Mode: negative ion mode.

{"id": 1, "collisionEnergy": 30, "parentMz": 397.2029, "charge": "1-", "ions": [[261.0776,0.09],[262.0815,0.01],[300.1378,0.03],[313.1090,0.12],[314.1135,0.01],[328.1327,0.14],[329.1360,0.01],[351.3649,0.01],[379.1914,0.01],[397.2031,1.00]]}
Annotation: Composition C24H29O5-; not identified further. Observed at 7.3 min.
Peak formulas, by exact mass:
397.2031 precursor
379.1914 C24H27O4- (H2O lost)
328.1327 C19H20O5-•
313.1090 C18H17O5- (C6H12 lost)
300.1378 C18H20O4-•
261.0776 C14H13O5-

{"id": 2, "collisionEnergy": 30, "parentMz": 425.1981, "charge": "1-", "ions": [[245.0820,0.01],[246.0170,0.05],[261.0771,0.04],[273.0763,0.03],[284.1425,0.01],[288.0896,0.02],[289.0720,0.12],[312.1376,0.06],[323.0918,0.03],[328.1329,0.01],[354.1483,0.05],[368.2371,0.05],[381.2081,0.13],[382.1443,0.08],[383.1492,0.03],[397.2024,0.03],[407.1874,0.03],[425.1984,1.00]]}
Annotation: Composition C25H29O6-; not identified further. Observed at 7.3 min.
Peak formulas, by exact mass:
425.1984 precursor
407.1874 C25H27O5- (H2O lost)
397.2024 C24H29O5- (CO lost)
382.1443 C22H22O6-•
381.2081 C24H29O4- (CO2 lost)
354.1483 C21H22O5-•
312.1376 C19H20O4-•
289.0720 C15H13O6-
261.0771 C14H13O5-
245.0820 C14H13O4-

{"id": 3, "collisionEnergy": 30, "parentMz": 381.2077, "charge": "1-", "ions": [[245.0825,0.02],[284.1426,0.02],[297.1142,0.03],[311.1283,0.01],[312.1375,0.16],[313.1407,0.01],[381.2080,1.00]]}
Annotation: Likely formula C24H30O4 ([M-H]-, ion C24H29O4-). Observed at 7.2 min.
Peak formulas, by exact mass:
381.2080 precursor
312.1375 C19H20O4-•
297.1142 C18H17O4- (C6H12 lost)
284.1426 C18H20O3-•
245.0825 C14H13O4-

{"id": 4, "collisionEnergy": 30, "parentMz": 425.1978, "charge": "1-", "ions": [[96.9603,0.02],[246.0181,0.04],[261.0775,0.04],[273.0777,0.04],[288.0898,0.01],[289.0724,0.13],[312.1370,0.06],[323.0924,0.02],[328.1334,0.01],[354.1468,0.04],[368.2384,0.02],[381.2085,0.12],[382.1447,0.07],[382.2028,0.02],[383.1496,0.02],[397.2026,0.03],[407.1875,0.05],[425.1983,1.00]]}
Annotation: Composition C25H29O6-; not identified further. Observed at 7.2 min.
Peak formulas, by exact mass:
425.1983 precursor
407.1875 C25H27O5- (H2O lost)
397.2026 C24H29O5- (CO lost)
381.2085 C24H29O4- (CO2 lost)
328.1334 C19H20O5-•
323.0924 C19H15O5-
312.1370 C19H20O4-•
289.0724 C15H13O6-
273.0777 C15H13O5-
261.0775 C14H13O5-

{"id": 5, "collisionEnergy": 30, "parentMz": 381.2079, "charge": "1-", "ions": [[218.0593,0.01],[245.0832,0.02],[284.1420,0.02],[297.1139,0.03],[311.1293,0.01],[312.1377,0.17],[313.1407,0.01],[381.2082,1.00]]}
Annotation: Composition C24H29O4-; not identified further. Observed at 7.3 min.
Peak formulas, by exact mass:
381.2082 precursor
312.1377 C19H20O4-•
311.1293 C19H19O4- (C5H10 lost)
297.1139 C18H17O4- (C6H12 lost)
284.1420 C18H20O3-•
245.0832 C14H13O4-

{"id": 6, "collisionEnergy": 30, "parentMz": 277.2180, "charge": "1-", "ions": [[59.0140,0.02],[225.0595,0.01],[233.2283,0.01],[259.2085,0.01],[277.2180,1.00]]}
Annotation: Composition C18H29O2-; not identified further. Class: Fatty Acyls. May be an in-source fragment. Observed at 7.3 min.
Peak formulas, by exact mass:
277.2180 precursor
233.2283 C17H29- (CO2 lost)
59.0140 C2H3O2-

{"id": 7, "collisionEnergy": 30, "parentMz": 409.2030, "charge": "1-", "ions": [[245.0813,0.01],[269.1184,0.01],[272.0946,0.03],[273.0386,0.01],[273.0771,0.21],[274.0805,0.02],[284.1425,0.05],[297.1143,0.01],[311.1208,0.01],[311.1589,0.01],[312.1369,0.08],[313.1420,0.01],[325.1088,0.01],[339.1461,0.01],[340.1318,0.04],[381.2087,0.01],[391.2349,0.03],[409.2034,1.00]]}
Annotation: Likely formula C25H30O5 ([M-H]-, ion C25H29O5-). Observed at 7.4 min.
Possible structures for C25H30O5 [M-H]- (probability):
CC(C)=CCC1C(C)=CCC2(C)C(=O)c3c(c(C=O)c(O)c(O)c3C(C)C)C(=O)C12: 14%
Heliocide H4, CC(C)=CCC1C(C)=CCC2C(=O)c3c(C=O)c(O)c(O)c(C(C)C)c3C(=O)C21C: 9%
CC(C)=CCCC1=CCC2(C)C(=O)c3c(c(C=O)c(O)c(O)c3C(C)C)C(=O)C2C1: 9%
CC(C)=CCCC1=CCC2C(=O)c3c(C=O)c(O)c(O)c(C(C)C)c3C(=O)C2(C)C1: 9%
not listed: 59%
Peak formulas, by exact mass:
409.2034 precursor
340.1318 C20H20O5-•
325.1088 C19H17O5- (C6H12 lost)
312.1369 C19H20O4-•
297.1143 C18H17O4-
284.1425 C18H20O3-•
273.0771 C15H13O5-
269.1184 C17H17O3-

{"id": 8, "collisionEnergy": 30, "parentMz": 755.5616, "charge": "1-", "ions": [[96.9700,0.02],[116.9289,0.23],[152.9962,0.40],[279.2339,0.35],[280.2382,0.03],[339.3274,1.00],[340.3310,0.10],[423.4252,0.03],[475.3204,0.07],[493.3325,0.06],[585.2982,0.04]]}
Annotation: PA 18:2_22:0, C43H81O8P, [M-H]-; phosphatidic acid by its class-specific fragments. Observed at 7.3 min.
Peak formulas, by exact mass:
493.3325 C25H50O7P-
475.3204 C25H48O6P-
339.3274 C22H43O2-
279.2339 C18H31O2-
152.9962 C3H6O5P-

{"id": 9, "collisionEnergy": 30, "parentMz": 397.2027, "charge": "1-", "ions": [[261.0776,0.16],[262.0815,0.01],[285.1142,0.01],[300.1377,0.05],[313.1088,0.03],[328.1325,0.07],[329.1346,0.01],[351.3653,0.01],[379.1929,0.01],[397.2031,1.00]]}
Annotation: Composition C24H29O5-; not identified further. Observed at 7.3 min.
Peak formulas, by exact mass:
397.2031 precursor
379.1929 C24H27O4- (H2O lost)
328.1325 C19H20O5-•
313.1088 C18H17O5- (C6H12 lost)
300.1377 C18H20O4-•
261.0776 C14H13O5-

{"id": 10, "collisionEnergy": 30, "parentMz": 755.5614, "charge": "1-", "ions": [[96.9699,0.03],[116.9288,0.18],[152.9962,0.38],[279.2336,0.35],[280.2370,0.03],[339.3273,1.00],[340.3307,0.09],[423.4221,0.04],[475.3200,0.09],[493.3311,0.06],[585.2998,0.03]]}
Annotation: Lipid: PA 18:2_22:0 (C43H81O8P, [M-H]-). Observed at 7.2 min.
Peak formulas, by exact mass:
493.3311 C25H50O7P-
475.3200 C25H48O6P-
339.3273 C22H43O2-
279.2336 C18H31O2-
152.9962 C3H6O5P-

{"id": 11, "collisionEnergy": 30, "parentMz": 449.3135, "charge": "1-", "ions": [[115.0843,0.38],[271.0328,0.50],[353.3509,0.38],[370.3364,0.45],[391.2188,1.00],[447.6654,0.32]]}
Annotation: No annotation. Observed at 7.3 min.

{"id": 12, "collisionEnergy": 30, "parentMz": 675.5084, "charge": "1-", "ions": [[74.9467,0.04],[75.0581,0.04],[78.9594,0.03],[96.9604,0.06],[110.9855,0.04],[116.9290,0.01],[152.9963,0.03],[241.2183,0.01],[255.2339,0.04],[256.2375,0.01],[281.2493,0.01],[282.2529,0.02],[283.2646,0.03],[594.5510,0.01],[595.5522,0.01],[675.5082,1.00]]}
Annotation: Not annotated. Observed at 7.2 min.

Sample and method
Acquired on: Thermo Orbitrap Exploris 120
Group: thermophile
Method: negative ion mode
Strain: isolate CR2
Treatment: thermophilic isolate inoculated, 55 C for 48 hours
Material: sterilized milk culture
Sample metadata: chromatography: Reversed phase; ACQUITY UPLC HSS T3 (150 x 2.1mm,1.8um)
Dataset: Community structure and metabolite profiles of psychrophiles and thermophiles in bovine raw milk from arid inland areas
